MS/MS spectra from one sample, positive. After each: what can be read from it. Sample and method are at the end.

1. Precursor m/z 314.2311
large, > 10 %: 85.0272 [C4H5O2+]	135.1147 [C10H15+]	144.1007 [C7H14NO2+]	255.1594	314.2335 [C17H32NO4+ precursor]
small, ≤ 10 %: 85.0587	86.0300	91.0526 [C7H7+]	107.0835 [C8H11+]	109.1003	110.9689	129.0756	145.1021	149.0047	153.1253 [C10H17O+]	159.0193	162.0928	162.1114 [C7H16NO3+]	209.0494	224.1034	227.1172	231.1123	237.1068	243.1158	253.1423	256.1609	257.1310	301.0301
Assignment: Fragments are those of a acylcarnitine. Mass fits CAR 10:1, C17H31NO4, as [M+H]+. Double-bond position and branching are not determined. Eluted at 275 s.

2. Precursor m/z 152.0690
large, > 10 %: 92.0490 [C6H6N+]	93.0331 [C6H5O+]	109.0517 [C6H7NO+•]	110.0588 [C6H8NO+]	111.0602
small, ≤ 10 %: 82.0285	94.0401	108.0472	111.0417	112.9921	121.0377	132.0442	134.0619	152.0699 [C8H10NO2+ precursor]
Assignment: Acetaminophen, CC(=O)Nc1ccc(O)cc1; C8H9NO2, [M+H]+. No standard was run. Estimated probability 0.95. Eluted at 41 s.
Ranked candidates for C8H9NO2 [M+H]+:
- Acetaminophen, CC(=O)Nc1ccc(O)cc1: 95%
- other: 5%

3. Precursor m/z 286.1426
large, > 10 %: 115.0536 [C9H7+]	135.0428 [C8H7O2+]	143.0483 [C10H7O+]	171.0414 [C11H7O2+]	201.0534 [C12H9O3+]	202.0573
small, ≤ 10 %: 117.0699	135.0170	136.0419	144.0534	151.0952	159.0442	172.0462	173.0597	215.1105	226.0844
Assignment: Piperine, C17H19NO3, [M+H]+, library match (level 2). SMILES O=C(C=CC=Cc1ccc2c(c1)OCO2)N1CCCCC1 Stereochemistry is not determined. Compound class: Alkaloids and derivatives. Eluted at 332 s.

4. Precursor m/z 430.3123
large, > 10 %: 85.0263	135.1151 [C10H15+]	144.0995	149.1315 [C11H17+]	205.1921 [C15H25+]	223.2037 [C15H27O+]	269.2076 [C16H29O3+]	287.2170	288.2236	325.2324 [C19H33O4+]	430.3122 [C23H44NO6+ precursor]
small, ≤ 10 %: 95.0819	109.0984	121.1008 [C9H13+]	123.1143	133.1003 [C10H13+]	139.1071	145.0997 [C11H13+]	153.1245	167.1391	181.1554	206.1939	215.1756	224.2031	251.1964	269.1675	326.2368	353.2255
Assignment: Lipid: CAR 16:1;O2 (C23H43NO6, [M+H]+). Only the carbons, unsaturation and extra oxygens of the chain are known. Eluted at 310 s.

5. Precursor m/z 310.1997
large, > 10 %: 85.0270 [C4H5O2+]	93.0691 [C7H9+]	107.0480 [C7H7O+]	121.1011 [C9H13+]	144.0999 [C7H14NO2+]	236.1286	310.2038
small, ≤ 10 %: 83.0467	91.0536 [C7H7+]	97.0263	98.0683	105.0679 [C8H9+]	107.0877	108.0433	120.0790	121.0798	125.0586	131.0843 [C10H11+]	143.0090	145.1081	149.0929	156.0746	165.0040	237.1191	245.1026	251.1238	263.1227	308.1769
Assignment: [M+H]+ of CAR 10:3, C17H27NO4 (rule-based lipid annotation). Double-bond position and branching are not determined. Eluted at 246 s.

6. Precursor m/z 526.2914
large, > 10 %: 93.0685 [C7H9+]	95.0820	97.0633 [C6H9O+]	105.0708	119.0819	121.0996 [C9H13+]	129.0703	131.0830	133.0988	143.0851 [C11H11+]	159.1178	171.1154 [C13H15+]	173.0209	183.1152 [C14H15+]	184.0724 [C5H15NO4P+]	185.0752	186.0764	187.0759	195.0025 [C5H8O6P+]	354.2823	385.2718 [C25H37O3+]	386.2652	463.2192 [C25H36O6P+]	481.2329 [C25H38O7P+]	482.2286 [C24H37NO7P+]
small, ≤ 10 %: 91.0530 [C7H7+]	155.0105	216.0629
Assignment: Ion formula C27H45NO7P+; adduct and structure open. Likely class: Glycerophospholipids. Estimated probability 1.00. Eluted at 375 s.

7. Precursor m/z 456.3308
large, > 10 %: 85.0264	121.0999 [C9H13+]	135.1146 [C10H15+]	144.1012 [C7H14NO2+]	161.1316 [C12H17+]	259.2037	277.2140 [C18H29O2+]	278.2188	379.2473 [C22H35O5+]	456.3306 [C25H46NO6+ precursor]
small, ≤ 10 %: 95.0835	109.1004 [C8H13+]	131.0858	133.0994 [C10H13+]	145.1009 [C11H13+]	147.1160 [C11H15+]	149.1310 [C11H17+]	151.1118 [C10H15O+]	159.1158 [C12H15+]	163.1110 [C11H15O+]	165.1273 [C11H17O+]	177.1240	185.1318 [C14H17+]	195.1360 [C12H19O2+]	231.2086 [C17H27+]	241.1923 [C18H25+]	249.2193 [C17H29O+]	361.2349 [C22H33O4+]
Assignment: Fragments are those of a acylcarnitine. Mass fits CAR 18:2;O2, C25H45NO6, as [M+H]+. Only the carbons, unsaturation and extra oxygens of the chain are known. Eluted at 325 s.

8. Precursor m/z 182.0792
large, > 10 %: 91.0526 [C7H7+ benzyl/tropylium]	95.0471	107.0479 [C7H7O+ hydroxybenzyl]	118.0633	119.0472 [C8H7O+]	120.0506	123.0427 [C7H7O2+]	136.0736 [C8H10NO+ tyrosine immonium]
small, ≤ 10 %: 77.0377 [C6H5+ phenyl]	92.0584	96.0503	103.0520	108.0489	109.0627	117.0531 [C5H9O3+]	124.0440	137.0778	147.0414
Assignment: C9H11NO3, seen as [M+H]+. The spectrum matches Tyrosine, NC(Cc1ccc(O)cc1)C(=O)O (MSI level 2). Isomers are not excluded. Compound class: Organic acids and derivatives / Carboxylic acids and derivatives. Eluted at 22 s.

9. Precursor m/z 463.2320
large, > 10 %: 141.0159	149.0574 [C9H9O2+]	165.0894 [C10H13O2+]	191.1062 [C12H15O2+]	205.1214 [C13H17O2+]	217.1211 [C14H17O2+]	245.1556	287.1982 [C19H27O2+]
small, ≤ 10 %: 85.0264	95.0117 [C5H3O2+]	113.0218 [C5H5O3+]	123.0061	157.0581	159.0210	163.0724	175.0729 [C11H11O2+]	179.1016	189.0878	192.1069	203.1075	206.1242	218.1237	227.1441	231.1349 [C15H19O2+]	232.1391	246.1565	288.2050	349.1206
Assignment: Ion formula C25H35O8+; adduct and structure open. Estimated probability 0.98. Eluted at 325 s.

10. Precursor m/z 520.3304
large, > 10 %: 89.0589 [C4H9O2+]	133.0837 [C6H13O3+]	134.0881	177.1099 [C8H17O4+]	459.2848	503.3069
small, ≤ 10 %: 87.0249	175.1013	221.1298	239.1503	265.1574	283.1762	284.1802	340.2223	353.2051	504.3034	520.3356
Assignment: [M+NH4]+ of C22H46O12. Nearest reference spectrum undecaethylene glycol, OCCOCCOCCOCCOCCOCCOCCOCCOCCOCCOCCO; the fit is partial, so an isomer is as likely. Belongs to Organic oxygen compounds / Organooxygen compounds. Eluted at 191 s.

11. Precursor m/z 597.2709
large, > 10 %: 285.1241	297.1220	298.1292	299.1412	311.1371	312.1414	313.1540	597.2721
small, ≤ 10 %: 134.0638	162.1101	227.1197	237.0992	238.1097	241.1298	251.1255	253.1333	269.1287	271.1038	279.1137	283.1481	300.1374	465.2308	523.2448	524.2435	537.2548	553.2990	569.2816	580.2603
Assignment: Unknown. Eluted at 348 s.

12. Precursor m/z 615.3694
large, > 10 %: 253.1941	349.2883	367.2993	385.3086 [C26H41O2+]	386.3127	403.3190 [C26H43O3+]
small, ≤ 10 %: 121.1007	129.0898	145.1002 [C11H13+]	159.1147 [C12H15+]	161.1315 [C12H17+]	189.1635 [C14H21+]	201.1602	213.1628 [C16H21+]	215.1787 [C16H23+]	227.1793 [C17H23+]	229.1930 [C17H25+]	239.1801	241.1942 [C18H25+]	255.2096 [C19H27+]	257.1902	281.2251	323.2736	350.2925	368.3040	387.3161	404.3233	543.3340
Assignment: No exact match. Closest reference: Cholic acid glucuronide, CC(CCC(=O)O)C1CCC2C3C(O)CC4CC(OC5OC(C(=O)O)C(O)C(O)C5O)CCC4(C)C3CC(O)C12C ([M+H]+ 585.3269), shifted by +30.0470 (+C2H6). (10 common, 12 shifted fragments) So [M+H]+ of C32H54O11. The link is tentative. Eluted at 283 s.

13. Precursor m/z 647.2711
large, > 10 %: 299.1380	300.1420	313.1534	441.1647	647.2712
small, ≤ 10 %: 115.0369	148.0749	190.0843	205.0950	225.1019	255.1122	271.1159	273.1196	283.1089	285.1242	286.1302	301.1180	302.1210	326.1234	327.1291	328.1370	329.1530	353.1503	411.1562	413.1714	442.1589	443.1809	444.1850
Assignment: No annotation. Eluted at 336 s.

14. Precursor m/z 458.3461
large, > 10 %: 85.0264	144.1006 [C7H14NO2+]	233.2234 [C17H29+]	251.2345 [C17H31O+]	315.2506 [C18H35O4+]	353.2662 [C21H37O4+]	458.3469 [C25H48NO6+ precursor]
small, ≤ 10 %: 95.0829	97.1032	135.1155 [C10H15+]	139.1132	149.1306 [C11H17+]	153.1284	163.1470 [C12H19+]	165.1326	173.1286	177.1670	195.1718 [C13H23O+]	199.1651	241.1408 [C13H21O4+]	255.1577 [C14H23O4+]	261.2155	269.1768	279.2342	297.2109	297.2429	316.2567	381.2627 [C22H37O5+]
Assignment: acylcarnitine; CAR 18:1;O2; C25H47NO6; [M+H]+. Eluted at 340 s.

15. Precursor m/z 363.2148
large, > 10 %: 105.0670	109.0623	121.0634 [C8H9O+]	123.0777	131.0834 [C10H11+]	143.0833 [C11H11+]	145.0993 [C11H13+]	147.1148 [C11H15+]	157.1002 [C12H13+]	159.1156 [C12H15+]	161.0928	163.1104 [C11H15O+]	169.1002 [C13H13+]	173.0954 [C12H13O+]	175.1091	183.1164 [C14H15+]	187.1075	209.1300	225.1253	239.1434	241.1570 [C17H21O+]	267.1714 [C19H23O+]	268.1794	269.1878 [C19H25O+]	297.1805 [C20H25O2+]	309.1826 [C21H25O2+]	327.1937	363.2154 [C21H31O5+ precursor]
Assignment: Level 3: C21H30O5 | [M+H]+ | Hydrocortisone or isomer | OC1(C(=O)CO)CCC2C3CCC4=CC(=O)CCC4(C)C3C(O)CC21C. Class: Lipids and lipid-like molecules > Steroids and steroid derivatives. Eluted at 246 s.

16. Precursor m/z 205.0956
large, > 10 %: 115.0526 [C9H7+]	117.0559 [C8H7N+•]	118.0630	130.0640 [C9H8N+ indolylmethyl (quinolinium)]	132.0790 [C9H10N+]	142.0633 [C10H8N+]	143.0715 [C10H9N+•]	144.0783	146.0581 [C9H8NO+]	170.0589 [C11H8NO+]
small, ≤ 10 %: 91.0529 [C7H7+]	116.0566	119.0661	131.0667	133.0811	144.0442	145.0819	147.0616	155.0591	159.0901 [C10H11N2+ tryptophan immonium]	160.0748	160.0947	171.0604	188.0668
Assignment: Level 2: Tryptophan | C11H12N2O2 | [M+H]+ | NC(Cc1c[nH]c2ccccc12)C(=O)O. Compound class: Organoheterocyclic compounds > Indoles and derivatives. Eluted at 51 s.

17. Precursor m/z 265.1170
large, > 10 %: 84.0429 [C4H6NO+]	91.0534 [C7H7+ benzyl/tropylium]	92.0573	130.0479 [C5H8NO3+]	136.0741 [C8H10NO+]
small, ≤ 10 %: 84.0814	85.0518	91.0236	131.0480	132.0558	147.0747 [C5H11N2O3+]	148.0812	167.0325
Assignment: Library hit: Phenylacetylglutamine; C13H16N2O4; [M+H]+; NC(=O)CCC(NC(=O)Cc1ccccc1)C(=O)O. Belongs to Carboxylic acids and derivatives. Eluted at 93 s.

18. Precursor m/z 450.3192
large, > 10 %: 107.0846 [C8H11+]	135.1155 [C10H15+]	145.0993 [C11H13+]	147.1138	149.1322 [C11H17+]	158.0787	159.1140	161.1303 [C12H17+]	163.1103 [C11H15O+]	163.1468	175.1467 [C13H19+]	177.1255 [C12H17O+]	187.1455 [C14H19+]	189.1619 [C14H21+]	201.1619 [C15H21+]	211.1461 [C16H19+]	213.1621 [C16H21+]	215.1774 [C16H23+]	229.1573 [C16H21O+]	238.1419 [C13H20NO3+]	252.1570 [C14H22NO3+]	254.2006	321.2553 [C24H33+]	322.2590	339.2662 [C24H35O+]	340.2703	414.2965 [C26H40NO3+]	415.3008
Assignment: Glycoursodeoxycholic acid, C26H43NO5, [M+H]+, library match (level 2). SMILES CC(CCC(=O)NCC(=O)O)C1CCC2C3C(O)CC4CC(O)CCC4(C)C3CCC12C The spectrum does not separate it from glycodeoxycholic acid (CC(CCC(=O)NCC(=O)O)C1CCC2C3CCC4CC(O)CCC4(C)C3CC(O)C12C). Belongs to Lipids and lipid-like molecules / Steroids and steroid derivatives. Eluted at 319 s.

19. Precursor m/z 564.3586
large, > 10 %: 89.0587 [C4H9O2+]	133.0841 [C6H13O3+]	177.1096 [C8H17O4+]	221.1368 [C10H21O5+]	547.3326
small, ≤ 10 %: 87.0443 [C4H7O2+]	117.0900 [C6H13O2+]	132.0730	133.0407	159.0961	175.1004	188.0681	239.1286	239.1443	265.1643 [C12H25O6+]	309.1853	434.0957	503.3004 [C22H47O12+]	547.2847	548.3299
Assignment: C24H50O13, [M+NH4]+: dodecaethylene glycol or an isomer (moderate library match). O(CCOCCOCCOCCOCCOCCO)CCOCCOCCOCCOCCOCCO. Class: Organooxygen compounds. Eluted at 197 s.

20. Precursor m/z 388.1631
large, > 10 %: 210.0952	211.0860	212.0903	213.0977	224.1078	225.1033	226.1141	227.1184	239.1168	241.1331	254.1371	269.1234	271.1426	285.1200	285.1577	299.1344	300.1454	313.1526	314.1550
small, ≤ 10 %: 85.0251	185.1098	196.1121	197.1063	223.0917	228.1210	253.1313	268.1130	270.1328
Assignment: No annotation. Eluted at 331 s.

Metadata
Sample origin: Homo sapiens
MS platform: maXis
Study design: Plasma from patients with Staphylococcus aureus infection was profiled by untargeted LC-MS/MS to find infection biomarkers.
Material: plasma
Project: S aureus infection biomarkers
